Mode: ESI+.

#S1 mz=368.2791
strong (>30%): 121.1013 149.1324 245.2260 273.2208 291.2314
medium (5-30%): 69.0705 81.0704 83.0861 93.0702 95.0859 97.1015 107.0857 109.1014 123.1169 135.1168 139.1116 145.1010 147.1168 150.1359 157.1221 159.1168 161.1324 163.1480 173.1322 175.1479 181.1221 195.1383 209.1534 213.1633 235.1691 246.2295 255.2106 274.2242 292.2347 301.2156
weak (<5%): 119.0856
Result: C21H38NO4+; most likely C21H34O4 as [M+NH4]+. No structure assigned. Confidence 1.00. Retention 7.7 min.
Peak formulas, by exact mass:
69.0705 C5H9+
81.0704 C6H9+
83.0861 C6H11+
93.0702 C7H9+
95.0859 C7H11+
97.1015 C7H13+
107.0857 C8H11+
109.1014 C8H13+
119.0856 C9H11+
123.1169 C9H15+
135.1168 C10H15+
139.1116 C9H15O+
145.1010 C11H13+
147.1168 C11H15+
149.1324 C11H17+
157.1221 C9H17O2+
159.1168 C12H15+
161.1324 C12H17+
163.1480 C12H19+
173.1322 C13H17+ loss of C8H21NO4
175.1479 C13H19+ loss of C8H19NO4
181.1221 C11H17O2+ loss of C10H21NO2
195.1383 C12H19O2+ loss of C9H19NO2
209.1534 C13H21O2+ loss of C8H17NO2
235.1691 C15H23O2+ loss of C6H15NO2
245.2260 C18H29+ loss of C3H9NO4
255.2106 C19H27+ loss of C2H11NO4
273.2208 C19H29O+ loss of C2H9NO3
291.2314 C19H31O2+ loss of C2H7NO2
301.2156 C20H29O2+ loss of CH9NO2

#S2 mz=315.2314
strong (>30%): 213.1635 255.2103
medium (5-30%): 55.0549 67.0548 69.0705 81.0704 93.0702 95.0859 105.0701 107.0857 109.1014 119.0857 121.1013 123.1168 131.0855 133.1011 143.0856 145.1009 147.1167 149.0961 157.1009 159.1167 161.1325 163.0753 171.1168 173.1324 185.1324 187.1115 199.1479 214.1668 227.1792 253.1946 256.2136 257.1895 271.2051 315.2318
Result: Composition C21H31O2+; not identified further. Confidence 1.00. Retention 7.7 min.
Peak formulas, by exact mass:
55.0549 C4H7+
67.0548 C5H7+
69.0705 C5H9+
81.0704 C6H9+
93.0702 C7H9+
95.0859 C7H11+
105.0701 C8H9+
107.0857 C8H11+
109.1014 C8H13+
119.0857 C9H11+ loss of C12H20O2
123.1168 C9H15+ loss of C12H16O2
131.0855 C10H11+ loss of C11H20O2
143.0856 C11H11+ loss of C10H20O2
145.1009 C11H13+ loss of C10H18O2
147.1167 C11H15+ loss of C10H16O2
149.0961 C10H13O+ loss of C11H18O
157.1009 C12H13+ loss of C9H18O2
159.1167 C12H15+ loss of C9H16O2
161.1325 C12H17+ loss of C9H14O2
163.0753 C10H11O2+ loss of C11H20
171.1168 C13H15+ loss of C8H16O2
173.1324 C13H17+ loss of C8H14O2
185.1324 C14H17+ loss of C7H14O2
187.1115 C13H15O+ loss of C8H16O
199.1479 C15H19+ loss of C6H12O2
213.1635 C16H21+ loss of C5H10O2
227.1792 C17H23+ loss of C4H8O2
253.1946 C19H25+ loss of C2H6O2
255.2103 C19H27+ loss of C2H4O2
257.1895 C18H25O+ loss of C3H6O
271.2051 C19H27O+ loss of C2H4O
315.2318 C21H31O2+ precursor

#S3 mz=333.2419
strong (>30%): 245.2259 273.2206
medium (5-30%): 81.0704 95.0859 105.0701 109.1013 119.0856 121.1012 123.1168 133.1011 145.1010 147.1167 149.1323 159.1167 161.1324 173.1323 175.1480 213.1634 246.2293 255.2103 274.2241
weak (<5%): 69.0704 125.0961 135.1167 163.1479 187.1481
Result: Composition C21H33O3+; not identified further. Confidence 1.00. Retention 7.7 min.
Peak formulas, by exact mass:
69.0704 C5H9+
81.0704 C6H9+
95.0859 C7H11+
105.0701 C8H9+
109.1013 C8H13+
119.0856 C9H11+
123.1168 C9H15+
125.0961 C8H13O+
135.1167 C10H15+ loss of C11H18O3
145.1010 C11H13+ loss of C10H20O3
147.1167 C11H15+ loss of C10H18O3
149.1323 C11H17+ loss of C10H16O3
159.1167 C12H15+ loss of C9H18O3
161.1324 C12H17+ loss of C9H16O3
163.1479 C12H19+ loss of C9H14O3
173.1323 C13H17+ loss of C8H16O3
175.1480 C13H19+ loss of C8H14O3
187.1481 C14H19+ loss of C7H14O3
213.1634 C16H21+ loss of C5H12O3
245.2259 C18H29+ loss of C3H4O3
255.2103 C19H27+ loss of C2H6O3
273.2206 C19H29O+ loss of C2H4O2

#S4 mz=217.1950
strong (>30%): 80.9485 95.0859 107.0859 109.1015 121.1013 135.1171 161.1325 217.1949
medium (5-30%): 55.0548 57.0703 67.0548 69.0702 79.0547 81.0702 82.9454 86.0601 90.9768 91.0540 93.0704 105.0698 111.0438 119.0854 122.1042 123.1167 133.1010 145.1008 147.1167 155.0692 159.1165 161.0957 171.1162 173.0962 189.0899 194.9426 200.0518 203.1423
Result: Composition C16H25+; not identified further. Confidence 1.00. Retention 7.6 min.
Peak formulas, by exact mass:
55.0548 C4H7+ loss of C12H18
57.0703 C4H9+ loss of C12H16
67.0548 C5H7+ loss of C11H18
69.0702 C5H9+ loss of C11H16
79.0547 C6H7+ loss of C10H18
81.0702 C6H9+ loss of C10H16
91.0540 C7H7+ loss of C9H18
93.0704 C7H9+ loss of C9H16
95.0859 C7H11+ loss of C9H14
105.0698 C8H9+ loss of C8H16
107.0859 C8H11+ loss of C8H14
109.1015 C8H13+ loss of C8H12
119.0854 C9H11+ loss of C7H14
123.1167 C9H15+ loss of C7H10
135.1171 C10H15+ loss of C6H10
145.1008 C11H13+ loss of C5H12
147.1167 C11H15+ loss of C5H10
159.1165 C12H15+ loss of C4H10
161.1325 C12H17+ loss of C4H8
217.1949 C16H25+ precursor

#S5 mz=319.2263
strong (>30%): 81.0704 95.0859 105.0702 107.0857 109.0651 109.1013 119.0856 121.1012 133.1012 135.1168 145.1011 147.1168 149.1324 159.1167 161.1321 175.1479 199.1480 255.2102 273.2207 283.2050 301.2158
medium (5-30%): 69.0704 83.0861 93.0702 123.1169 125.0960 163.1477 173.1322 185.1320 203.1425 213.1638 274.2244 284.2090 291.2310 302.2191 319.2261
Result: Composition C20H31O3+; not identified further. Confidence 1.00. Retention 7.7 min.
Peak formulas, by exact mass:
69.0704 C5H9+
81.0704 C6H9+
83.0861 C6H11+
93.0702 C7H9+
95.0859 C7H11+
105.0702 C8H9+
107.0857 C8H11+
109.0651 C7H9O+
109.1013 C8H13+
119.0856 C9H11+
123.1169 C9H15+ loss of C11H16O3
125.0960 C8H13O+ loss of C12H18O2
135.1168 C10H15+ loss of C10H16O3
145.1011 C11H13+ loss of C9H18O3
147.1168 C11H15+ loss of C9H16O3
149.1324 C11H17+ loss of C9H14O3
159.1167 C12H15+ loss of C8H16O3
161.1321 C12H17+ loss of C8H14O3
163.1477 C12H19+ loss of C8H12O3
173.1322 C13H17+ loss of C7H14O3
175.1479 C13H19+ loss of C7H12O3
185.1320 C14H17+ loss of C6H14O3
199.1480 C15H19+ loss of C5H12O3
203.1425 C14H19O+ loss of C6H12O2
213.1638 C16H21+ loss of C4H10O3
255.2102 C19H27+ loss of CH2O2 + H2O
273.2207 C19H29O+ loss of CH2O2
283.2050 C20H27O+ loss of 2 H2O
301.2158 C20H29O2+ loss of H2O
319.2261 C20H31O3+ precursor
Structure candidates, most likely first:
CC1CCC2(CO)C(C(=O)O)=CCCC2C1(C)CCC(CO)CCO as [M+H-2H2O]+ 0.08
Dihydroagathic acid, C=C1CCC2C(C)(C(=O)O)CCCC2(C)C1CCC(C)CC(=O)O as [M+H-H2O]+ 0.06
CC(CCC1(C)C(C)CCC2(C)C(C(=O)O)=CCCC21)CC(=O)O as [M+H-H2O]+ 0.03
something else 0.83

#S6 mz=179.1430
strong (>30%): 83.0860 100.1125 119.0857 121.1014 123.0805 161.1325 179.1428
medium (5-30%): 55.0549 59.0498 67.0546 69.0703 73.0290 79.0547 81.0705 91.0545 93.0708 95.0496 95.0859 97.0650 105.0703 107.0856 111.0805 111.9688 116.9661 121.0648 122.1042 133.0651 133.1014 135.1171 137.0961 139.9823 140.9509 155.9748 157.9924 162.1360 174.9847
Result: Composition C12H19O+; not identified further. Confidence 1.00. Retention 7.4 min.
Peak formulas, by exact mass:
55.0549 C4H7+ loss of C8H12O
59.0498 C3H7O+ loss of C9H12
67.0546 C5H7+ loss of C7H12O
69.0703 C5H9+ loss of C7H10O
79.0547 C6H7+ loss of C6H12O
81.0705 C6H9+ loss of C6H10O
83.0860 C6H11+ loss of C6H8O
91.0545 C7H7+ loss of C5H12O
93.0708 C7H9+ loss of C5H10O
95.0496 C6H7O+ loss of C6H12
95.0859 C7H11+ loss of C5H8O
97.0650 C6H9O+ loss of C6H10
105.0703 C8H9+ loss of C4H10O
107.0856 C8H11+ loss of C4H8O
111.0805 C7H11O+ loss of C5H8
119.0857 C9H11+ loss of C3H8O
121.0648 C8H9O+ loss of C4H10
123.0805 C8H11O+ loss of C4H8
135.1171 C10H15+ loss of C2H4O
137.0961 C9H13O+ loss of C3H6
161.1325 C12H17+ loss of H2O
179.1428 C12H19O+ precursor

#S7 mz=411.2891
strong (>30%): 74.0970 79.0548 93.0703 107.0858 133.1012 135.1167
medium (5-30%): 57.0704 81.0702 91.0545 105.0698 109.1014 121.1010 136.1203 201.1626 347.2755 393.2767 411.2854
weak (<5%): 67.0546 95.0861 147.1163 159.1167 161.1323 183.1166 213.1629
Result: Composition C27H39O3+; not identified further. Confidence 1.00. Retention 7.6 min.
Peak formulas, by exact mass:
57.0704 C4H9+
67.0546 C5H7+
79.0548 C6H7+
81.0702 C6H9+
91.0545 C7H7+
93.0703 C7H9+
95.0861 C7H11+
105.0698 C8H9+
107.0858 C8H11+
109.1014 C8H13+
135.1167 C10H15+
147.1163 C11H15+
159.1167 C12H15+
161.1323 C12H17+
183.1166 C14H15+
411.2854 C27H39O3+ precursor

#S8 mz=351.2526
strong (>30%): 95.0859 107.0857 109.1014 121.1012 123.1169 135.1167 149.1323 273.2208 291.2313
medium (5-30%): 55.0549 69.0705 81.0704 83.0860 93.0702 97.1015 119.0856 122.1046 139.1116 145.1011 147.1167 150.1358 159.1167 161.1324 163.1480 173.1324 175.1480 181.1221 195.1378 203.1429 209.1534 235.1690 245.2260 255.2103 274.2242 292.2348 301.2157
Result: Composition C21H35O4+; not identified further. Class: Prenol lipids. Confidence 1.00. Retention 7.7 min.
Peak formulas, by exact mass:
55.0549 C4H7+
69.0705 C5H9+
81.0704 C6H9+
83.0860 C6H11+
93.0702 C7H9+
95.0859 C7H11+
97.1015 C7H13+
107.0857 C8H11+
109.1014 C8H13+
119.0856 C9H11+
123.1169 C9H15+
135.1167 C10H15+
139.1116 C9H15O+
145.1011 C11H13+
147.1167 C11H15+
149.1323 C11H17+
159.1167 C12H15+ loss of C9H20O4
161.1324 C12H17+ loss of C9H18O4
163.1480 C12H19+ loss of C9H16O4
173.1324 C13H17+ loss of C8H18O4
175.1480 C13H19+ loss of C8H16O4
181.1221 C11H17O2+ loss of C10H18O2
195.1378 C12H19O2+ loss of C9H16O2
203.1429 C14H19O+ loss of C7H16O3
209.1534 C13H21O2+ loss of C8H14O2
235.1690 C15H23O2+ loss of C6H12O2
245.2260 C18H29+ loss of C3H6O4
255.2103 C19H27+ loss of C2H8O4
273.2208 C19H29O+ loss of C2H6O3
291.2313 C19H31O2+ loss of C2H4O2
301.2157 C20H29O2+ loss of CH6O2

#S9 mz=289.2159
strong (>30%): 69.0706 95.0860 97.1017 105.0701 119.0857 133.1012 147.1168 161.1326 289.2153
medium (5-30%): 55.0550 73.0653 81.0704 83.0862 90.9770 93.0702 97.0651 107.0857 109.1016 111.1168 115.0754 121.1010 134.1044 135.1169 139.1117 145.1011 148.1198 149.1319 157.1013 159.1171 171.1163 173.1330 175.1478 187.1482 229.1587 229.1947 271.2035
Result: Composition C19H29O2+; not identified further. Confidence 1.00. Retention 7.5 min.
Peak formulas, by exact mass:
55.0550 C4H7+
69.0706 C5H9+
73.0653 C4H9O+
81.0704 C6H9+
83.0862 C6H11+
93.0702 C7H9+ loss of C12H20O2
95.0860 C7H11+ loss of C12H18O2
97.0651 C6H9O+ loss of C13H20O
97.1017 C7H13+ loss of C12H16O2
105.0701 C8H9+ loss of C11H20O2
107.0857 C8H11+ loss of C11H18O2
109.1016 C8H13+ loss of C11H16O2
111.1168 C8H15+ loss of C11H14O2
115.0754 C6H11O2+ loss of C13H18
119.0857 C9H11+ loss of C10H18O2
135.1169 C10H15+ loss of C9H14O2
139.1117 C9H15O+ loss of C10H14O
145.1011 C11H13+ loss of C8H16O2
147.1168 C11H15+ loss of C8H14O2
149.1319 C11H17+ loss of C8H12O2
157.1013 C12H13+ loss of C7H16O2
159.1171 C12H15+ loss of C7H14O2
161.1326 C12H17+ loss of C7H12O2
171.1163 C13H15+ loss of C6H14O2
173.1330 C13H17+ loss of C6H12O2
175.1478 C13H19+ loss of C6H10O2
187.1482 C14H19+ loss of C5H10O2
229.1587 C16H21O+ loss of C3H8O
229.1947 C17H25+ loss of C2H4O2
289.2153 C19H29O2+ precursor

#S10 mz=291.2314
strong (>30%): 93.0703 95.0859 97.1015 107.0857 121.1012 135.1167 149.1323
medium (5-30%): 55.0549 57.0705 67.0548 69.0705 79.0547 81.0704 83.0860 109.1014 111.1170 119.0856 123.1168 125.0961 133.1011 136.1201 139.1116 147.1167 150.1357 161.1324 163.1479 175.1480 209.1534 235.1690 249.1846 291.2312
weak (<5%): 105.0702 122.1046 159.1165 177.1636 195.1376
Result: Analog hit: FA 18:3;O | [M+H-H2O]+ | delta +14.0157 | +CH2. That gives C19H31O2+. Probably one more CH2 (methylated form or homolog); the site is not known. The formula is firmer than the structure. Co-elutes with S5, which gives this ion as a fragment: possibly formed in the source. Retention 7.7 min.
Peak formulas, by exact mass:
55.0549 C4H7+
57.0705 C4H9+
67.0548 C5H7+
69.0705 C5H9+
79.0547 C6H7+
81.0704 C6H9+
83.0860 C6H11+
93.0703 C7H9+ loss of C12H22O2
95.0859 C7H11+ loss of C12H20O2
97.1015 C7H13+ loss of C12H18O2
105.0702 C8H9+ loss of C11H22O2
107.0857 C8H11+ loss of C11H20O2
109.1014 C8H13+ loss of C11H18O2
111.1170 C8H15+ loss of C11H16O2
119.0856 C9H11+ loss of C10H20O2
123.1168 C9H15+ loss of C10H16O2
125.0961 C8H13O+ loss of C11H18O
135.1167 C10H15+ loss of C9H16O2
147.1167 C11H15+ loss of C8H16O2
149.1323 C11H17+ loss of C8H14O2
159.1165 C12H15+ loss of C7H16O2
161.1324 C12H17+ loss of C7H14O2
163.1479 C12H19+ loss of C7H12O2
175.1480 C13H19+ loss of C6H12O2
177.1636 C13H21+ loss of C6H10O2
235.1690 C15H23O2+ loss of C4H8
249.1846 C16H25O2+ loss of C3H6
291.2312 C19H31O2+ precursor

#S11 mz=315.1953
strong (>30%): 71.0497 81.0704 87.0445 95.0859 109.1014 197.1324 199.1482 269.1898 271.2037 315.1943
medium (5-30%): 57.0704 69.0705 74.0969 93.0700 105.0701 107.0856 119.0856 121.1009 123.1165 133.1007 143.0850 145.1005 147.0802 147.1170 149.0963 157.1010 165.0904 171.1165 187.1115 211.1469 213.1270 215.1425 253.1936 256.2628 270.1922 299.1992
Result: Composition C20H27O3+; not identified further. Class: Prenol lipids. Confidence 0.99. Retention 7.5 min.
Peak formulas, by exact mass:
57.0704 C4H9+
69.0705 C5H9+
71.0497 C4H7O+
81.0704 C6H9+
87.0445 C4H7O2+
93.0700 C7H9+
95.0859 C7H11+
105.0701 C8H9+
107.0856 C8H11+
109.1014 C8H13+
119.0856 C9H11+ loss of C11H16O3
123.1165 C9H15+ loss of C11H12O3
143.0850 C11H11+ loss of C9H16O3
145.1005 C11H13+ loss of C9H14O3
147.0802 C10H11O+ loss of C10H16O2
147.1170 C11H15+ loss of C9H12O3
149.0963 C10H13O+ loss of C10H14O2
157.1010 C12H13+ loss of C8H14O3
165.0904 C10H13O2+ loss of C10H14O
171.1165 C13H15+ loss of C7H12O3
187.1115 C13H15O+ loss of C7H12O2
197.1324 C15H17+ loss of C5H10O3
199.1482 C15H19+ loss of C5H8O3
213.1270 C15H17O+ loss of C5H10O2
215.1425 C15H19O+ loss of C5H8O2
269.1898 C19H25O+ loss of CH2O2
315.1943 C20H27O3+ precursor

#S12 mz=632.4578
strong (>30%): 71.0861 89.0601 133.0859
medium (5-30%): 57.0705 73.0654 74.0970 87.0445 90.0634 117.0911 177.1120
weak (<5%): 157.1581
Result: C30H66NO12+; most likely C30H62O12 as [M+NH4]+. No structure assigned. Confidence 0.98. Retention 7.5 min.
Peak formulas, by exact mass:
57.0705 C4H9+
71.0861 C5H11+
73.0654 C4H9O+
87.0445 C4H7O2+
89.0601 C4H9O2+
117.0911 C6H13O2+
157.1581 C10H21O+
177.1120 C8H17O4+
Structure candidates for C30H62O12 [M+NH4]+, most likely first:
CCCCCCCCOCCOCCOCCOCCOCCOCCOCCOCCOCCOCCOCCO 0.43
something else 0.57

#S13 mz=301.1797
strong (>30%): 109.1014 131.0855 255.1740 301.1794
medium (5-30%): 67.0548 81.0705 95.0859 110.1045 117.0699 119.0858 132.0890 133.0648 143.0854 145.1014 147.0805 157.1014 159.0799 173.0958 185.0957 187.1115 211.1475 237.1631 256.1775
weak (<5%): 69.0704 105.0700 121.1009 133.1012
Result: Composition C19H25O3+; not identified further. Confidence 1.00. Retention 7.6 min.
Peak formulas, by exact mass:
67.0548 C5H7+
69.0704 C5H9+
81.0705 C6H9+
95.0859 C7H11+
105.0700 C8H9+ loss of C11H16O3
109.1014 C8H13+ loss of C11H12O3
117.0699 C9H9+ loss of C10H16O3
119.0858 C9H11+ loss of C10H14O3
131.0855 C10H11+ loss of C9H14O3
133.0648 C9H9O+ loss of C10H16O2
143.0854 C11H11+ loss of C8H14O3
145.1014 C11H13+ loss of C8H12O3
147.0805 C10H11O+ loss of C9H14O2
157.1014 C12H13+ loss of C7H12O3
159.0799 C11H11O+ loss of C8H14O2
173.0958 C12H13O+ loss of C7H12O2
185.0957 C13H13O+ loss of C6H12O2
187.1115 C13H15O+ loss of C6H10O2
211.1475 C16H19+ loss of C3H6O3
237.1631 C18H21+ loss of CH2O2 + H2O
255.1740 C18H23O+ loss of CH2O2
301.1794 C19H25O3+ precursor

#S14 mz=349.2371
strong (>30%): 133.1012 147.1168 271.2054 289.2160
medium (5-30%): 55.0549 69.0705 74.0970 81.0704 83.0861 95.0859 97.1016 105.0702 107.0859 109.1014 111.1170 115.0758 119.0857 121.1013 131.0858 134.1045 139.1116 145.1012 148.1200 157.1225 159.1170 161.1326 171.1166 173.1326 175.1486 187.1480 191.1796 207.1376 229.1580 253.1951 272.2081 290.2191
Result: C21H33O4+; most likely C21H32O4 as [M+H]+. No structure assigned. Confidence 0.86. Retention 7.4 min.
Peak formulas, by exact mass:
55.0549 C4H7+
69.0705 C5H9+
81.0704 C6H9+
83.0861 C6H11+
95.0859 C7H11+
97.1016 C7H13+
105.0702 C8H9+
107.0859 C8H11+
109.1014 C8H13+
111.1170 C8H15+
115.0758 C6H11O2+
119.0857 C9H11+
131.0858 C10H11+
139.1116 C9H15O+
145.1012 C11H13+
147.1168 C11H15+
157.1225 C9H17O2+ loss of C12H16O2
159.1170 C12H15+ loss of C9H18O4
161.1326 C12H17+ loss of C9H16O4
171.1166 C13H15+ loss of C8H18O4
173.1326 C13H17+ loss of C8H16O4
175.1486 C13H19+ loss of C8H14O4
187.1480 C14H19+ loss of C7H14O4
191.1796 C14H23+ loss of C7H10O4
207.1376 C13H19O2+ loss of C8H14O2
229.1580 C16H21O+ loss of C5H12O3
253.1951 C19H25+ loss of C2H8O4
271.2054 C19H27O+ loss of C2H6O3
289.2160 C19H29O2+ loss of C2H4O2

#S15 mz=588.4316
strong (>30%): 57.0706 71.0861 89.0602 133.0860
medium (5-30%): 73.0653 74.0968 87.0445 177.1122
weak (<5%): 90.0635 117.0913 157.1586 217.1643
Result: C28H62NO11+; most likely C28H58O11 as [M+NH4]+. No structure assigned. Confidence 0.98. Retention 7.5 min.
Peak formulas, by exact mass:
57.0706 C4H9+
71.0861 C5H11+
73.0653 C4H9O+
87.0445 C4H7O2+
89.0602 C4H9O2+
117.0913 C6H13O2+
157.1586 C10H21O+
177.1122 C8H17O4+
Structure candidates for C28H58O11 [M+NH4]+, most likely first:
CCCCCCCCOCCOCCOCCOCCOCCOCCOCCOCCOCCOCCO 0.50
CCCCC(CC)COCCOCCOCCOCCOCCOCCOCCOCCOCCOCCO 0.06
something else 0.44

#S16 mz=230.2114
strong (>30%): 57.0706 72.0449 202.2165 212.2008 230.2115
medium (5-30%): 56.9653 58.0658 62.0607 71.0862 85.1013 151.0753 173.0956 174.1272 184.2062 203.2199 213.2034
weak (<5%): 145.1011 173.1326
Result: Composition C13H28NO2+; not identified further. Confidence 0.96. Retention 7.6 min.
Peak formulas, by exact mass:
57.0706 C4H9+ loss of C9H19NO2
58.0658 C3H8N+ loss of C10H20O2
62.0607 C2H8NO+ loss of C11H20O
71.0862 C5H11+ loss of C8H17NO2
72.0449 C3H6NO+ loss of C10H22O
85.1013 C6H13+ loss of C7H15NO2
184.2062 C12H26N+ loss of CH2O2
202.2165 C12H28NO+ loss of CO
212.2008 C13H26NO+ loss of H2O
230.2115 C13H28NO2+ precursor

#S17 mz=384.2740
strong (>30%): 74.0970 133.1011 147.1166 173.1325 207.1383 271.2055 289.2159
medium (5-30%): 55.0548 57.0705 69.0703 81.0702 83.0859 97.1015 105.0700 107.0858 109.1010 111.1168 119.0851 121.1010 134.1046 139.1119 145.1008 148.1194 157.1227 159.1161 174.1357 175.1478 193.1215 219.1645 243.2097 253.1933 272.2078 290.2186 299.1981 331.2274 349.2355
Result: Composition C21H38NO5+; not identified further. Confidence 1.00. Retention 7.5 min.
Peak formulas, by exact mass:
55.0548 C4H7+
57.0705 C4H9+
69.0703 C5H9+
81.0702 C6H9+
83.0859 C6H11+
97.1015 C7H13+
105.0700 C8H9+
107.0858 C8H11+
109.1010 C8H13+
111.1168 C8H15+
119.0851 C9H11+
139.1119 C9H15O+
145.1008 C11H13+
147.1166 C11H15+
157.1227 C9H17O2+
159.1161 C12H15+
173.1325 C13H17+
175.1478 C13H19+
207.1383 C13H19O2+ loss of C8H19NO3
271.2055 C19H27O+ loss of C2H11NO4
289.2159 C19H29O2+ loss of C2H9NO3
331.2274 C21H31O3+ loss of 2 H2O + NH3

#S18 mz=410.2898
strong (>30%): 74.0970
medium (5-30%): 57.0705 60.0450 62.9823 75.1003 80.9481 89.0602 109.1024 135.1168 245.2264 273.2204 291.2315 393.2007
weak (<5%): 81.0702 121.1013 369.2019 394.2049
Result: Composition C23H40NO5+; not identified further. Confidence 0.98. Retention 7.5 min.
Peak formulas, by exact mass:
57.0705 C4H9+
81.0702 C6H9+
135.1168 C10H15+
245.2264 C18H29+ loss of C5H11NO5
291.2315 C19H31O2+ loss of C4H9NO3

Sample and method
Source given for the study: environmental samples
Instrument: Q Exactive HF
Study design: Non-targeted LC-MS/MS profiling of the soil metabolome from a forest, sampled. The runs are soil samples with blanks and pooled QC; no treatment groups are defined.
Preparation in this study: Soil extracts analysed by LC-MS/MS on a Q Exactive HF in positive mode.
Method: positive mode LC-MS/MS, Q Exactive HF
Setting: forest
Material: forest soil
Study: Tuebingen Forest Soil Meta-Metabolome
Keywords: Soil, Meta-Metabolome
